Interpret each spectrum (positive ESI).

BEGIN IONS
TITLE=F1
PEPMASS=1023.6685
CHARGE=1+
63.037 6
81.070 25 C6H9+
83.086 8 C6H11+
91.888 13
91.891 21
95.086 8 C7H11+
107.086 20 C8H11+
109.101 16 C8H13+
121.102 12 C9H13+
130.127 9
133.102 15 C10H13+
135.118 23 C10H15+
136.040 21 C7H6NO2+
147.117 19 C11H15+
149.133 19 C11H17+
154.050 30 C7H8NO3+
159.117 7 C12H15+
163.148 11 C12H19+
177.128 19 C12H17O+
177.165 8 C13H21+
189.165 9 C14H21+
206.926 7
235.976 7
236.092 27 C12H14NO4+
241.195 8 C18H25+
250.109 10 C13H16NO4+
304.155 8 C17H22NO4+
323.275 48 C24H35+
341.284 61 C24H37O+
342.288 10
376.783 10
389.003 9
494.327 100 C31H44NO4+
495.331 41
512.337 36 C31H46NO5+
513.341 15
END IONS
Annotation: The ion is C62H91N2O10+. Class: Steroids and steroid derivatives. (p = 0.93). Retention 5.8 min.

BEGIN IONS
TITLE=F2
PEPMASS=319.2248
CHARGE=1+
55.055 6 C4H7+
57.070 15 C4H9+
67.055 5 C5H7+
69.070 8 C5H9+
71.086 8 C5H11+
81.070 11 C6H9+
83.086 6 C6H11+
85.101 7 C6H13+
95.086 8 C7H11+
97.065 16 C6H9O+
101.060 8 C5H9O2+
109.102 15 C8H13+
115.076 8 C6H11O2+
123.081 5 C8H11O+
125.097 8 C8H13O+
163.149 6 C12H19+
171.830 6
177.137 6
180.223 5
247.242 9
265.253 13
305.035 5
319.225 100 precursor
END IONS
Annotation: The ion is C18H32NaO3+. This ion alone may not settle the call. (p = 0.98). Retention 5.9 min.

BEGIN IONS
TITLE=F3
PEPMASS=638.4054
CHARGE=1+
91.890 5
120.924 3
133.102 3
135.117 3
145.101 4 C11H13+
147.117 3
159.117 3
173.133 3
185.096 5 C13H13O+
185.133 6 C14H17+
199.149 3
201.164 3
213.164 10 C16H21+
231.101 5 C14H15O3+
245.154 7 C16H21O2+
247.169 3
316.037 3
319.242 9 C24H31+
337.253 7 C24H33O+
355.264 100 C24H35O2+
356.267 30
373.274 13 C24H37O3+
409.843 3
476.968 3
516.447 3
604.243 3
END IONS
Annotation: Likely formula C38H52O7 ([M+NH4]+, ion C38H56NO7+). (p = 0.92). Retention 6.2 min.
Possible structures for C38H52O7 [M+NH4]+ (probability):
- 0.19 COc1ccc2cc(C(C)C(=O)OC3CCC4(C)C(C3)CC(O)C3C4CC(O)C4(C)C(C(C)CCC(=O)O)CCC34)ccc2c1 (in silico)
- 0.81 not listed

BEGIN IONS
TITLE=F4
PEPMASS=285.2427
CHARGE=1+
55.055 16 C4H7+
57.070 23 C4H9+
67.055 22 C5H7+
69.070 43 C5H9+
80.948 74
81.070 39 C6H9+
82.945 29
83.086 33 C6H11+
85.065 11 C5H9O+
85.101 90 C6H13+
90.977 24
93.070 13 C7H9+
95.086 61 C7H11+
97.101 45 C7H13+
99.081 10 C6H11O+
107.086 27 C8H11+
109.101 32 C8H13+
111.117 11 C8H15+
113.096 100 C7H13O+
119.086 20 C9H11+
121.101 21 C9H13+
123.117 20 C9H15+
125.133 9 C9H17+
133.102 24 C10H13+
135.117 27 C10H15+
137.133 14 C10H17+
151.112 15 C10H15O+
161.133 13
216.923 10
217.195 46 C16H25+ (loss of CH8O3)
218.198 10
225.222 15 C15H29O+ (loss of C2H4O2)
235.206 26 C16H27O+ (loss of CH6O2)
253.216 17 C16H29O2+ (loss of CH4O)
271.227 82 C16H31O3+ (loss of CH2)
272.231 15
END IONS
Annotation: Likely formula C17H32O3 ([M+H]+, ion C17H33O3+). (p = 0.87). Retention 6.3 min.
Possible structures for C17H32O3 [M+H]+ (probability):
- 0.10 methyl 12-oxohexadecanoate, CCCCC(=O)CCCCCCCCCCC(=O)OC
- 0.03 methyl 11-oxohexadecanoate, CCCCCC(=O)CCCCCCCCCC(=O)OC
- 0.87 not listed

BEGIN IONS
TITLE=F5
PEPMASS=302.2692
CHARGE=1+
55.055 7 C4H7+
57.070 12 C4H9+
67.055 12 C5H7+
69.070 24 C5H9+
80.948 9
81.070 25 C6H9+
83.086 16 C6H11+
85.101 36 C6H13+
90.977 11
95.086 26 C7H11+
97.065 6 C6H9O+
97.101 22 C7H13+
105.070 10 C8H9+
107.086 18 C8H11+
109.065 7 C7H9O+
109.102 12 C8H13+
111.117 20 C8H15+
113.096 53 C7H13O+
119.086 8 C9H11+
121.101 16 C9H13+
123.081 7 C8H11O+
123.117 13 C9H15+
133.102 11 C10H13+
135.117 10 C10H15+
137.133 8 C10H17+
147.117 12 C11H15+
151.112 6 C10H15O+
161.133 9 C12H17+
165.127 7 C11H17O+
217.195 30 C16H25+ (loss of CH11NO3)
225.222 8 C15H29O+ (loss of C2H7NO2)
235.206 14 C16H27O+ (loss of CH9NO2)
253.216 7 C16H29O2+ (loss of CH7NO)
271.227 100 C16H31O3+ (loss of CH5N)
272.231 22
285.243 8 C17H33O3+ (loss of NH3)
END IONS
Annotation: Likely formula C17H32O3 ([M+NH4]+, ion C17H36NO3+). (p = 0.94). Retention 6.3 min.

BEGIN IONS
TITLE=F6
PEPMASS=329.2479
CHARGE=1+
67.055 19 C5H7+
69.070 8 C5H9+
79.055 15 C6H7+
81.070 27 C6H9+
91.054 16 C7H7+
91.890 6
93.070 26 C7H9+
95.086 33 C7H11+
105.070 13 C8H9+
107.086 28 C8H11+
109.102 19 C8H13+
117.070 7 C9H9+
119.086 17 C9H11+
121.102 26 C9H13+
123.117 8 C9H15+
131.086 20 C10H11+
133.102 20 C10H13+
135.117 21 C10H15+
145.102 7 C11H13+
147.117 18 C11H15+
149.097 6 C10H13O+
149.133 9 C11H17+
159.117 14 C12H15+
161.133 16 C12H17+
173.133 12 C13H17+
175.149 15 C13H19+
176.152 6
184.890 9
187.149 10 C14H19+
189.165 6 C14H21+
201.164 9 C15H21+
215.180 12 C16H23+
247.170 9 C16H23O2+ (loss of C6H10)
293.227 8 C22H29+ (loss of 2 H2O)
311.238 9 C22H31O+ (loss of H2O)
329.248 100 precursor
END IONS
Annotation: The ion is C22H33O2+. Class: Fatty Acyls. (p = 1.00). Retention 6.5 min.

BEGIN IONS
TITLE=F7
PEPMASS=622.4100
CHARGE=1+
54.038 5
61.996 5
69.891 6
78.052 6
81.070 11 C6H9+
88.053 6
91.889 13
102.855 6
121.102 11 C9H13+
135.117 6 C10H15+
149.133 8 C11H17+
161.133 7 C12H17+
175.149 9 C13H19+
185.097 26 C13H13O+
186.100 6
215.181 12 C16H23+
231.102 19 C14H15O3+
247.170 10 C16H23O2+
298.778 8
321.258 11 C24H33+
345.254 8
357.279 100 C24H37O2+
358.283 19
END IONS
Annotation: Likely formula C38H52O6 ([M+NH4]+, ion C38H56NO6+). (p = 0.94). Retention 6.9 min.
Possible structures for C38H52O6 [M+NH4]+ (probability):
- 0.16 COc1ccc2cc(C(C)C(=O)OC3CCC4(C)C(C3)CC(O)C3C4CCC4(C)C(C(C)CCC(=O)O)CCC34)ccc2c1 (in silico)
- 0.06 COc1ccc2cc(C(C)C(=O)OC3CCC4(C)C(C3)C(O)CC3C5CCC(C(C)CCC(=O)O)C5(C)CCC34)ccc2c1 (in silico)
- 0.78 not listed

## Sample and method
Species: Homo sapiens
Mass spectrometer: Q Exactive
Preparation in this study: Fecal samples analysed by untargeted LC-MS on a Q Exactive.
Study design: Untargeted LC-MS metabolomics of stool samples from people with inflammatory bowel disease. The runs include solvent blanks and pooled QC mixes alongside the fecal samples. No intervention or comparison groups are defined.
Clinical group: inflammatory bowel disease
Material: feces
Study: IBD Stool Samples Metabolomics
